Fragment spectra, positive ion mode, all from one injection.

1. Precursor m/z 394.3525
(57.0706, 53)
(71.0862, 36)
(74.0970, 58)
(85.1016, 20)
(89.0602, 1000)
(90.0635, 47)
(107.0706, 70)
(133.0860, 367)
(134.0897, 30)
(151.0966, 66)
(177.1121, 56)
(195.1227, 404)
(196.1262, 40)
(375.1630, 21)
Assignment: C21H48NO5+; most likely C21H44O5 as [M+NH4]+. No structure assigned. Class: Organooxygen compounds. (p = 0.97). Retention time: 9.9 min.
Assigned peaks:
- 195.1227 C8H19O5+
- 151.0966 C6H15O4+
- 107.0706 C4H11O3+
- 57.0706 C4H9+
Possible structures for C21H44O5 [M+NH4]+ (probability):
- 13% 2-[2-[2-(2-tridecoxyethoxy)ethoxy]ethoxy]ethanol, CCCCCCCCCCCCCOCCOCCOCCOCCO
- 6% 2-[2-[2-(2-tridecan-7-yloxyethoxy)ethoxy]ethoxy]ethanol, CCCCCCC(CCCCCC)OCCOCCOCCOCCO
- 4% CCCCCCCCCCCC(C)OCCOCCOCCOCCO (in silico)
- 77% something else

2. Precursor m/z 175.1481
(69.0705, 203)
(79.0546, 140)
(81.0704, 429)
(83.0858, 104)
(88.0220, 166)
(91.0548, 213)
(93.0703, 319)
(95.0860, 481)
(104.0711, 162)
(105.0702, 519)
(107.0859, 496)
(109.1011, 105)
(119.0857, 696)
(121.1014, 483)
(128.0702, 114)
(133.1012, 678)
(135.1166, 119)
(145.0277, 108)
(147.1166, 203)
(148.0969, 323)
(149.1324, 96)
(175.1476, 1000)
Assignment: Composition C13H19+; not identified further. (p = 1.00). Retention time: 9.9 min.
Assigned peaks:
- 175.1476 precursor
- 149.1324 C11H17+ (C2H2 lost)
- 147.1166 C11H15+ (C2H4 lost)
- 135.1166 C10H15+ (C3H4 lost)
- 133.1012 C10H13+ (C3H6 lost)
- 121.1014 C9H13+ (C4H6 lost)
- 119.0857 C9H11+ (C4H8 lost)
- 109.1011 C8H13+ (C5H6 lost)
- 107.0859 C8H11+ (C5H8 lost)
- 105.0702 C8H9+ (C5H10 lost)
- 95.0860 C7H11+ (C6H8 lost)
- 93.0703 C7H9+ (C6H10 lost)
- 91.0548 C7H7+ (C6H12 lost)
- 83.0858 C6H11+ (C7H8 lost)
- 81.0704 C6H9+ (C7H10 lost)
- 79.0546 C6H7+ (C7H12 lost)
- 69.0705 C5H9+

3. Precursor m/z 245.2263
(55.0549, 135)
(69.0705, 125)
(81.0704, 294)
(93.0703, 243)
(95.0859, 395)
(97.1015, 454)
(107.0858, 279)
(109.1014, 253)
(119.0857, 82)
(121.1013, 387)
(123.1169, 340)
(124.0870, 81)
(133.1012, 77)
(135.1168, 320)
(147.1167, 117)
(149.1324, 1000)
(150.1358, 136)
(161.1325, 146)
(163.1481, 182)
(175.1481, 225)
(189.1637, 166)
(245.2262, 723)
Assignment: Composition C18H29+; not identified further. (p = 1.00). Retention time: 9.9 min.
Assigned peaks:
- 245.2262 precursor
- 189.1637 C14H21+ (C4H8 lost)
- 175.1481 C13H19+ (C5H10 lost)
- 163.1481 C12H19+ (C6H10 lost)
- 161.1325 C12H17+ (C6H12 lost)
- 149.1324 C11H17+ (C7H12 lost)
- 147.1167 C11H15+ (C7H14 lost)
- 135.1168 C10H15+
- 133.1012 C10H13+
- 123.1169 C9H15+
- 121.1013 C9H13+
- 119.0857 C9H11+
- 109.1014 C8H13+
- 107.0858 C8H11+
- 97.1015 C7H13+
- 95.0859 C7H11+
- 93.0703 C7H9+
- 81.0704 C6H9+
- 69.0705 C5H9+
- 55.0549 C4H7+

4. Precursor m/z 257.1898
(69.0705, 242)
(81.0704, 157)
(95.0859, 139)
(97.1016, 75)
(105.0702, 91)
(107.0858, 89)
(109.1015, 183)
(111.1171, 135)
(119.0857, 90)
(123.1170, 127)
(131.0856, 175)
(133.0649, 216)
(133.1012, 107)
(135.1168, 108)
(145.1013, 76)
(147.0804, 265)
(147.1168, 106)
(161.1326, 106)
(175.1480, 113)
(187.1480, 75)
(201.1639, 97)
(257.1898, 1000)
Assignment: Composition C18H25O+; not identified further. (p = 1.00). Retention time: 9.9 min.
Assigned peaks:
- 257.1898 precursor
- 201.1639 C15H21+ (C3H4O lost)
- 187.1480 C14H19+ (C4H6O lost)
- 175.1480 C13H19+ (C5H6O lost)
- 161.1326 C12H17+ (C6H8O lost)
- 147.1168 C11H15+
- 147.0804 C10H11O+
- 145.1013 C11H13+
- 135.1168 C10H15+
- 133.1012 C10H13+
- 133.0649 C9H9O+
- 131.0856 C10H11+
- 123.1170 C9H15+
- 119.0857 C9H11+
- 111.1171 C8H15+
- 109.1015 C8H13+
- 107.0858 C8H11+
- 105.0702 C8H9+
- 97.1016 C7H13+
- 95.0859 C7H11+
- 81.0704 C6H9+
- 69.0705 C5H9+

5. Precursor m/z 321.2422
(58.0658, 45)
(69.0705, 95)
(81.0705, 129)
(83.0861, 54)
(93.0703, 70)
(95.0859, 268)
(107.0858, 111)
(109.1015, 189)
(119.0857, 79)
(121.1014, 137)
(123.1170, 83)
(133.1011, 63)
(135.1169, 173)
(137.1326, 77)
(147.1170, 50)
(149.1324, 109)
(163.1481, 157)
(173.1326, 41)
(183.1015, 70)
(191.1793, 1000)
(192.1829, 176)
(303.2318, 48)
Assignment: C20H33O3+; most likely C20H32O3 as [M+H]+. No structure assigned. (p = 0.79). Retention time: 9.9 min.
Assigned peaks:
- 303.2318 C20H31O2+ (H2O lost)
- 191.1793 C14H23+
- 183.1015 C10H15O3+
- 173.1326 C13H17+
- 163.1481 C12H19+
- 149.1324 C11H17+
- 147.1170 C11H15+
- 137.1326 C10H17+
- 135.1169 C10H15+
- 133.1011 C10H13+
- 123.1170 C9H15+
- 121.1014 C9H13+
- 119.0857 C9H11+
- 109.1015 C8H13+
- 107.0858 C8H11+
- 95.0859 C7H11+
- 93.0703 C7H9+
- 83.0861 C6H11+
- 81.0705 C6H9+
- 69.0705 C5H9+

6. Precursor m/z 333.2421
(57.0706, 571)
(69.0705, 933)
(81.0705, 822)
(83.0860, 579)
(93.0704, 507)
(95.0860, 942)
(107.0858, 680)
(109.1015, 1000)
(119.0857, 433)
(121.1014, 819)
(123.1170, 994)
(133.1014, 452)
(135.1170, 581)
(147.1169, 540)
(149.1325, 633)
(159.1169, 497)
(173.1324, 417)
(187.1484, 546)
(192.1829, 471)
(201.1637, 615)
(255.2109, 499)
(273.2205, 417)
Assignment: Composition C21H33O3+; not identified further. (p = 0.99). Retention time: 9.9 min.
Assigned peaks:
- 255.2109 C19H27+ (C2H6O3 lost)
- 201.1637 C15H21+
- 187.1484 C14H19+
- 173.1324 C13H17+
- 159.1169 C12H15+
- 149.1325 C11H17+
- 147.1169 C11H15+
- 135.1170 C10H15+
- 133.1014 C10H13+
- 123.1170 C9H15+
- 121.1014 C9H13+
- 119.0857 C9H11+
- 109.1015 C8H13+
- 107.0858 C8H11+
- 95.0860 C7H11+
- 93.0704 C7H9+
- 83.0860 C6H11+
- 81.0705 C6H9+
- 69.0705 C5H9+
- 57.0706 C4H9+

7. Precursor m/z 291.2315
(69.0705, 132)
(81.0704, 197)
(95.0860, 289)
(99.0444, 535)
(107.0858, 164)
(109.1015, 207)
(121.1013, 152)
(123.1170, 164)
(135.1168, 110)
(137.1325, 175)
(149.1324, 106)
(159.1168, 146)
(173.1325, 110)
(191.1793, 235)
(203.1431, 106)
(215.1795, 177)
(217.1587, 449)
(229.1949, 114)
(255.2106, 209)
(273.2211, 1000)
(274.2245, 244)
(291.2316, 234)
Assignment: C19H31O2+; most likely C19H30O2 as [M+H]+. No structure assigned. (p = 0.88). Retention time: 9.9 min.
Assigned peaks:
- 291.2316 precursor
- 273.2211 C19H29O+ (H2O lost)
- 255.2106 C19H27+ (2 H2O lost)
- 229.1949 C17H25+ (C2H6O2 lost)
- 217.1587 C15H21O+ (C4H10O lost)
- 215.1795 C16H23+ (C3H8O2 lost)
- 203.1431 C14H19O+ (C5H12O lost)
- 191.1793 C14H23+
- 173.1325 C13H17+
- 159.1168 C12H15+
- 149.1324 C11H17+
- 137.1325 C10H17+
- 135.1168 C10H15+
- 123.1170 C9H15+
- 121.1013 C9H13+
- 109.1015 C8H13+
- 107.0858 C8H11+
- 99.0444 C5H7O2+
- 95.0860 C7H11+
- 81.0704 C6H9+
- 69.0705 C5H9+

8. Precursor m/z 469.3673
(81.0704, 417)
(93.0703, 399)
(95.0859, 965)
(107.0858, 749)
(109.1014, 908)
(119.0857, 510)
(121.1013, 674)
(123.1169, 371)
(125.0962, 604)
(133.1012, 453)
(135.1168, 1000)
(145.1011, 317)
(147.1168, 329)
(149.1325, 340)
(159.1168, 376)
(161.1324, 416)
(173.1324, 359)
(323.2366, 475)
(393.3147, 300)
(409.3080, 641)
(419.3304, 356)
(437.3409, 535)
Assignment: Composition C31H49O3+; not identified further. (p = 1.00). Retention time: 10.0 min.
Assigned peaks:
- 437.3409 C30H45O2+ (CH4O lost)
- 419.3304 C30H43O+ (CH6O2 lost)
- 393.3147 C28H41O+ (C3H8O2 lost)
- 323.2366 C23H31O+
- 173.1324 C13H17+
- 161.1324 C12H17+
- 159.1168 C12H15+
- 149.1325 C11H17+
- 147.1168 C11H15+
- 145.1011 C11H13+
- 135.1168 C10H15+
- 133.1012 C10H13+
- 125.0962 C8H13O+
- 123.1169 C9H15+
- 121.1013 C9H13+
- 119.0857 C9H11+
- 109.1014 C8H13+
- 107.0858 C8H11+
- 95.0859 C7H11+
- 93.0703 C7H9+
- 81.0704 C6H9+

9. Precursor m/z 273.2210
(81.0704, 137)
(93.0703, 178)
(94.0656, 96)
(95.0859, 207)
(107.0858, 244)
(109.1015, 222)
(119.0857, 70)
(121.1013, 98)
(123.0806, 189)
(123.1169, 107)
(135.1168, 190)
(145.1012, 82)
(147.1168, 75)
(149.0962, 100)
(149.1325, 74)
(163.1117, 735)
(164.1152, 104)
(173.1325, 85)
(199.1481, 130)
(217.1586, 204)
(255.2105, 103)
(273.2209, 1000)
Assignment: Composition C19H29O+; not identified further. (p = 1.00). Retention time: 10.0 min.
Assigned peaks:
- 273.2209 precursor
- 255.2105 C19H27+ (H2O lost)
- 217.1586 C15H21O+ (C4H8 lost)
- 199.1481 C15H19+ (C4H10O lost)
- 173.1325 C13H17+
- 163.1117 C11H15O+
- 149.1325 C11H17+
- 149.0962 C10H13O+
- 147.1168 C11H15+
- 145.1012 C11H13+
- 135.1168 C10H15+
- 123.1169 C9H15+
- 123.0806 C8H11O+
- 121.1013 C9H13+
- 119.0857 C9H11+
- 109.1015 C8H13+
- 107.0858 C8H11+
- 95.0859 C7H11+
- 93.0703 C7H9+
- 81.0704 C6H9+

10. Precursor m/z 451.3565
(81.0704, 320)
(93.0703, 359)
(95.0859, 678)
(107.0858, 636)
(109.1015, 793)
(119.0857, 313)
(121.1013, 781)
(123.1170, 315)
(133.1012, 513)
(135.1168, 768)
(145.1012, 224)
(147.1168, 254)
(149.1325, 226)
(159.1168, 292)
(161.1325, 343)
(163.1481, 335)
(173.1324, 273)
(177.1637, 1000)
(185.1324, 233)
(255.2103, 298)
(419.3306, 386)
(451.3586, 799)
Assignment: Composition C31H47O2+; not identified further. (p = 1.00). Retention time: 10.0 min.
Assigned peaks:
- 451.3586 precursor
- 419.3306 C30H43O+ (CH4O lost)
- 255.2103 C19H27+
- 185.1324 C14H17+
- 177.1637 C13H21+
- 173.1324 C13H17+
- 163.1481 C12H19+
- 161.1325 C12H17+
- 159.1168 C12H15+
- 149.1325 C11H17+
- 147.1168 C11H15+
- 145.1012 C11H13+
- 135.1168 C10H15+
- 133.1012 C10H13+
- 123.1170 C9H15+
- 121.1013 C9H13+
- 119.0857 C9H11+
- 109.1015 C8H13+
- 107.0858 C8H11+
- 95.0859 C7H11+
- 93.0703 C7H9+
- 81.0704 C6H9+

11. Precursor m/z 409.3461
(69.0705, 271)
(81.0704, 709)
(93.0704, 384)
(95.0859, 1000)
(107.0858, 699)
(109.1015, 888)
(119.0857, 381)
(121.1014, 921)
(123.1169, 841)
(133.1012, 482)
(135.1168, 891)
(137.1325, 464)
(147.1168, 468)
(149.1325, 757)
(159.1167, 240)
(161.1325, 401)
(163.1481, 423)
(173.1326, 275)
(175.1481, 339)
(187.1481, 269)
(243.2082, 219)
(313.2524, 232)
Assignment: Composition C29H45O+; not identified further. (p = 1.00). Retention time: 10.0 min.
Assigned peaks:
- 313.2524 C22H33O+ (C7H12 lost)
- 187.1481 C14H19+
- 175.1481 C13H19+
- 173.1326 C13H17+
- 163.1481 C12H19+
- 161.1325 C12H17+
- 159.1167 C12H15+
- 149.1325 C11H17+
- 147.1168 C11H15+
- 137.1325 C10H17+
- 135.1168 C10H15+
- 133.1012 C10H13+
- 123.1169 C9H15+
- 121.1014 C9H13+
- 119.0857 C9H11+
- 109.1015 C8H13+
- 107.0858 C8H11+
- 95.0859 C7H11+
- 93.0704 C7H9+
- 81.0704 C6H9+
- 69.0705 C5H9+

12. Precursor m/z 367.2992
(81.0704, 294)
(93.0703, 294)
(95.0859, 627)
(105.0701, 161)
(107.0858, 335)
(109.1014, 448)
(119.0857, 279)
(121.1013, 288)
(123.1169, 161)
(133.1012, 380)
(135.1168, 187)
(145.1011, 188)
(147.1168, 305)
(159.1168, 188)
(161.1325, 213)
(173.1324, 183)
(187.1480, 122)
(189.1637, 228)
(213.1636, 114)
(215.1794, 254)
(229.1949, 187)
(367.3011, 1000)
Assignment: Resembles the [M+H-H2O]+ spectrum of 24-oxocholesterol (LMST01010133) (CC(C)C(=O)CCC(C)C1CCC2C3CC=C4CC(O)CCC4(C)C3CCC12C, m/z 383.3308); the precursor differs by -CH4. That gives C26H39O+. Treat the relationship as a lead only. Retention time: 10.0 min.
Assigned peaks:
- 367.3011 precursor
- 229.1949 C17H25+
- 215.1794 C16H23+
- 213.1636 C16H21+
- 189.1637 C14H21+
- 187.1480 C14H19+
- 173.1324 C13H17+
- 161.1325 C12H17+
- 159.1168 C12H15+
- 147.1168 C11H15+
- 145.1011 C11H13+
- 135.1168 C10H15+
- 133.1012 C10H13+
- 123.1169 C9H15+
- 121.1013 C9H13+
- 119.0857 C9H11+
- 109.1014 C8H13+
- 107.0858 C8H11+
- 105.0701 C8H9+
- 95.0859 C7H11+
- 93.0703 C7H9+
- 81.0704 C6H9+

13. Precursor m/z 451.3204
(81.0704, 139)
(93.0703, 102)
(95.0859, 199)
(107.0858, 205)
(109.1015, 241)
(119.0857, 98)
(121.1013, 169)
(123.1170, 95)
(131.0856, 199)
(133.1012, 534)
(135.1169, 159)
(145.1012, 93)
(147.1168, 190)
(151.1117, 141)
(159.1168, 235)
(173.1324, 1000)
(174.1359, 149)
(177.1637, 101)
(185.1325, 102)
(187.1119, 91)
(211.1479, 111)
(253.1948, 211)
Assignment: Composition C30H43O3+; not identified further. (p = 0.99). Retention time: 10.0 min.
Assigned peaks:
- 253.1948 C19H25+
- 211.1479 C16H19+
- 187.1119 C13H15O+
- 185.1325 C14H17+
- 177.1637 C13H21+
- 173.1324 C13H17+
- 159.1168 C12H15+
- 151.1117 C10H15O+
- 147.1168 C11H15+
- 145.1012 C11H13+
- 135.1169 C10H15+
- 133.1012 C10H13+
- 131.0856 C10H11+
- 123.1170 C9H15+
- 121.1013 C9H13+
- 119.0857 C9H11+
- 109.1015 C8H13+
- 107.0858 C8H11+
- 95.0859 C7H11+
- 93.0703 C7H9+
- 81.0704 C6H9+

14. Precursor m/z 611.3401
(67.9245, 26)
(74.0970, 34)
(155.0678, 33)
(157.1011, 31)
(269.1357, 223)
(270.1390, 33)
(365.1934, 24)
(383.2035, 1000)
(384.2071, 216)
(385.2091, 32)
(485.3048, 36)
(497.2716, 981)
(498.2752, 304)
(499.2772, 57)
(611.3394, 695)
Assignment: C30H52NaO11+; most likely C30H52O11 as [M+Na]+. No structure assigned. Class: Peptidomimetics. (p = 0.99). Retention time: 10.0 min.
Assigned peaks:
- 611.3394 precursor
- 497.2716 C24H42NaO9+
- 383.2035 C18H32NaO7+
- 269.1357 C12H22NaO5+
Possible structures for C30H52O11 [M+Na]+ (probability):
- 15% CCC(C)C(O)C(=O)OC(C(=O)OC(C(=O)OC(C(=O)OC(C(=O)O)C(C)CC)C(C)CC)C(C)CC)C(C)CC (in silico)
- 85% something else

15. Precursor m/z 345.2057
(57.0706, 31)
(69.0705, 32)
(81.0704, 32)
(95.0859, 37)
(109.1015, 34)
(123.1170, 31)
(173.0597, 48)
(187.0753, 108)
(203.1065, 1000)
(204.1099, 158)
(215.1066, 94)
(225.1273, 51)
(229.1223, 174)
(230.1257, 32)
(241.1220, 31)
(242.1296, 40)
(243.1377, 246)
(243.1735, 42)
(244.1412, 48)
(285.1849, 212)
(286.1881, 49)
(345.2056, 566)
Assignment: C21H29O4+; most likely C21H28O4 as [M+H]+. No structure assigned. (p = 0.95). Retention time: 10.0 min.
Assigned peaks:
- 345.2056 precursor
- 285.1849 C19H25O2+ (C2H4O2 lost)
- 243.1377 C16H19O2+
- 229.1223 C15H17O2+
- 225.1273 C16H17O+
- 215.1066 C14H15O2+
- 203.1065 C13H15O2+
- 187.0753 C12H11O2+
- 173.0597 C11H9O2+

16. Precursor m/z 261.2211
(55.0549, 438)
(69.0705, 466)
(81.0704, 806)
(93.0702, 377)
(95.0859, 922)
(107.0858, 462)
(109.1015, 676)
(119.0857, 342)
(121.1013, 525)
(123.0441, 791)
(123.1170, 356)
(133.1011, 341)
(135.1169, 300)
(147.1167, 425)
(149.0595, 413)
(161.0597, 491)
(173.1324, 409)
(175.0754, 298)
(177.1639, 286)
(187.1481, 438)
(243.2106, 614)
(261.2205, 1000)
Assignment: Composition C18H29O+; not identified further. (p = 1.00). Retention time: 10.0 min.
Assigned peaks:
- 261.2205 precursor
- 243.2106 C18H27+ (H2O lost)
- 187.1481 C14H19+ (C4H10O lost)
- 177.1639 C13H21+ (C5H8O lost)
- 173.1324 C13H17+ (C5H12O lost)
- 147.1167 C11H15+
- 135.1169 C10H15+
- 133.1011 C10H13+
- 123.1170 C9H15+
- 121.1013 C9H13+
- 119.0857 C9H11+
- 109.1015 C8H13+
- 107.0858 C8H11+
- 95.0859 C7H11+
- 93.0702 C7H9+
- 81.0704 C6H9+
- 69.0705 C5H9+
- 55.0549 C4H7+

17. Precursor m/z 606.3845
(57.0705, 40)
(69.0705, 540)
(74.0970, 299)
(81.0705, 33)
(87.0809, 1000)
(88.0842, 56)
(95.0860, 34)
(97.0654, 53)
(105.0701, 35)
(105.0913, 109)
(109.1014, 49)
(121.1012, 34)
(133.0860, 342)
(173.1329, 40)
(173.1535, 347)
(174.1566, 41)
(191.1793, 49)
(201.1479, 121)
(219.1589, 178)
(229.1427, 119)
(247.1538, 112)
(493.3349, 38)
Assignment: Composition C30H56NO11+; not identified further. (p = 0.96). Retention time: 10.0 min.
Assigned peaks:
- 247.1538 C12H23O5+
- 229.1427 C12H21O4+
- 219.1589 C11H23O4+
- 201.1479 C11H21O3+
- 191.1793 C14H23+
- 173.1535 C10H21O2+
- 173.1329 C13H17+
- 133.0860 C6H13O3+
- 109.1014 C8H13+
- 105.0913 C5H13O2+
- 97.0654 C6H9O+
- 87.0809 C5H11O+
- 69.0705 C5H9+

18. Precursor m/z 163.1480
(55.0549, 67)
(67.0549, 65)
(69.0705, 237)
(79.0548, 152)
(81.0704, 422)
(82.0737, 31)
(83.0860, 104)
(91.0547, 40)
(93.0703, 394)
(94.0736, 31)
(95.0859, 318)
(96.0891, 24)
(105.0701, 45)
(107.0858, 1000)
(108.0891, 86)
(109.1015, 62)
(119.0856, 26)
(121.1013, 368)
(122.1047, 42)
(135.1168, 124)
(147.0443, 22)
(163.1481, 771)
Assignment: Composition C12H19+; not identified further. (p = 1.00). Retention time: 10.0 min.
Assigned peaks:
- 163.1481 precursor
- 135.1168 C10H15+ (C2H4 lost)
- 121.1013 C9H13+ (C3H6 lost)
- 109.1015 C8H13+ (C4H6 lost)
- 107.0858 C8H11+ (C4H8 lost)
- 105.0701 C8H9+ (C4H10 lost)
- 95.0859 C7H11+ (C5H8 lost)
- 93.0703 C7H9+ (C5H10 lost)
- 83.0860 C6H11+ (C6H8 lost)
- 81.0704 C6H9+ (C6H10 lost)
- 79.0548 C6H7+ (C6H12 lost)
- 69.0705 C5H9+ (C7H10 lost)
- 67.0549 C5H7+ (C7H12 lost)
- 55.0549 C4H7+

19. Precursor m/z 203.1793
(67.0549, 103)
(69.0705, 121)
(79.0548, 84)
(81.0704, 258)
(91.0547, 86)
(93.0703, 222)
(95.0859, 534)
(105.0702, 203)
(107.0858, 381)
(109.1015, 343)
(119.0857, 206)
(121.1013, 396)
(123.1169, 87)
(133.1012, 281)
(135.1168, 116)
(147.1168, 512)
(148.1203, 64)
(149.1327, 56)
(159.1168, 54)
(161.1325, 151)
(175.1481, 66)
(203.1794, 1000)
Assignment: Composition C15H23+; not identified further. (p = 1.00). Retention time: 10.0 min.
Assigned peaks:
- 203.1794 precursor
- 175.1481 C13H19+ (C2H4 lost)
- 161.1325 C12H17+ (C3H6 lost)
- 159.1168 C12H15+ (C3H8 lost)
- 149.1327 C11H17+ (C4H6 lost)
- 147.1168 C11H15+ (C4H8 lost)
- 135.1168 C10H15+ (C5H8 lost)
- 133.1012 C10H13+ (C5H10 lost)
- 123.1169 C9H15+ (C6H8 lost)
- 121.1013 C9H13+ (C6H10 lost)
- 119.0857 C9H11+ (C6H12 lost)
- 109.1015 C8H13+ (C7H10 lost)
- 107.0858 C8H11+ (C7H12 lost)
- 105.0702 C8H9+ (C7H14 lost)
- 95.0859 C7H11+
- 93.0703 C7H9+
- 91.0547 C7H7+
- 81.0704 C6H9+
- 79.0548 C6H7+
- 69.0705 C5H9+
- 67.0549 C5H7+

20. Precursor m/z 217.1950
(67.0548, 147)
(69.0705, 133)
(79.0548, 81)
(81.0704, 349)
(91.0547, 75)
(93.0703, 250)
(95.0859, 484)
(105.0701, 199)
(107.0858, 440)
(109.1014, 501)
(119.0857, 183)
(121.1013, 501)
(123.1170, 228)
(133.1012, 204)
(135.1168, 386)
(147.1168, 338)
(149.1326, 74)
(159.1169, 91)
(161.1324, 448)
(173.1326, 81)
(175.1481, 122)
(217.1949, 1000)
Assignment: Composition C16H25+; not identified further. (p = 1.00). Retention time: 10.0 min.
Assigned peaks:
- 217.1949 precursor
- 175.1481 C13H19+ (C3H6 lost)
- 173.1326 C13H17+ (C3H8 lost)
- 161.1324 C12H17+ (C4H8 lost)
- 159.1169 C12H15+ (C4H10 lost)
- 149.1326 C11H17+ (C5H8 lost)
- 147.1168 C11H15+ (C5H10 lost)
- 135.1168 C10H15+ (C6H10 lost)
- 133.1012 C10H13+ (C6H12 lost)
- 123.1170 C9H15+ (C7H10 lost)
- 121.1013 C9H13+ (C7H12 lost)
- 119.0857 C9H11+ (C7H14 lost)
- 109.1014 C8H13+
- 107.0858 C8H11+
- 105.0701 C8H9+
- 95.0859 C7H11+
- 93.0703 C7H9+
- 91.0547 C7H7+
- 81.0704 C6H9+
- 79.0548 C6H7+
- 69.0705 C5H9+
- 67.0548 C5H7+

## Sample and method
Source given for the study: environmental samples
Instrument: Q Exactive HF
Preparation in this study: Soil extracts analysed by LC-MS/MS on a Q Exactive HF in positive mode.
Method: positive mode LC-MS/MS, Q Exactive HF
Material: forest soil
Setting: forest
Study: Tuebingen Forest Soil Meta-Metabolome
